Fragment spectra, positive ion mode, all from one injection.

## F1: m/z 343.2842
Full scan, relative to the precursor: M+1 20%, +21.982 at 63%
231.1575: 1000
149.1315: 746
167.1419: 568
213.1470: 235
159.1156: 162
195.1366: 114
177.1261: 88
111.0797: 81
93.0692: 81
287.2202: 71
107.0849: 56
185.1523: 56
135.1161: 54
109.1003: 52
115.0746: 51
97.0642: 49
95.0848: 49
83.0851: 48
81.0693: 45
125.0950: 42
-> Main product ions: 231.1575 C12H23O4+, 167.1419 C11H19O+, 149.1315 C11H17+. Level 3: related to the [M+H]+ ion of Dibutyl sebacate, CCCCOC(=O)CCCCCCCCC(=O)OCCCC, with +C2H4 (+28.0313 Da). Ion C20H39O4+, neutral C20H38O4. The formula is firmer than the structure. RT 6.4 min. Energy setting: 27.

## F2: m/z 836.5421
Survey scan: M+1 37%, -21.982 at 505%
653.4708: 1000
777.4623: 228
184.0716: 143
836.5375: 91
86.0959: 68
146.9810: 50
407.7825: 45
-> Composition C44H80NNaO10P+; not identified further. This ion alone may not settle the call. (p = 0.91). RT 6.4 min. Energy setting: 27.

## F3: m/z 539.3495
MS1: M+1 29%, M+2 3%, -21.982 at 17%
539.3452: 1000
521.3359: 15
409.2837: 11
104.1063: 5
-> C32H52KO4+; most likely C32H52O4 as [M+K]+. No structure assigned. This ion alone may not settle the call. (p = 0.91). RT 6.4 min. Energy setting: 27.

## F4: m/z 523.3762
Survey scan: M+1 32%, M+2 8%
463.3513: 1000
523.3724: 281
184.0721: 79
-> C32H52NaO4+; most likely C32H52O4 as [M+Na]+. No structure assigned. (p = 0.94). RT 6.6 min. Energy setting: 27.

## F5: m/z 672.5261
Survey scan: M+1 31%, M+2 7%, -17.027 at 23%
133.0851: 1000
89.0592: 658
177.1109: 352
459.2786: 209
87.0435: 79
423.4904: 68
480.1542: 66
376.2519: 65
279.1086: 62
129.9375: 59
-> Peaks explained: 133.0851 C6H13O3+, 89.0592 C4H9O2+. C34H74NO11+; most likely C34H70O11 as [M+NH4]+. No structure assigned. Likely class: Organooxygen compounds. (p = 0.90). RT 6.8 min. Energy setting: 27.
Structure candidates for C34H70O11 [M+NH4]+, most likely first: 0.28 CCCCCCCCCCCCCCOCCOCCOCCOCCOCCOCCOCCOCCOCCOCCO | 0.05 CCCCCCCCCCCCC(C)OCCOCCOCCOCCOCCOCCOCCOCCOCCOCCO (in silico) | 0.67 other

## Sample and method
Source: Helicoverpa armigera
Mass spectrometer: Thermo Fusion Tribrid Orbitrap
Study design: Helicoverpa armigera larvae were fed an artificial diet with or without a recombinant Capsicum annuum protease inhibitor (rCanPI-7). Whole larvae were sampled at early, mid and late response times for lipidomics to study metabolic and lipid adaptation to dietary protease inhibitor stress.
Treatment: artificial diet (control)
Medium: artificial diet
Time: early response (0.5-6 h)
Method: positive mode
Material: whole larvae
Title: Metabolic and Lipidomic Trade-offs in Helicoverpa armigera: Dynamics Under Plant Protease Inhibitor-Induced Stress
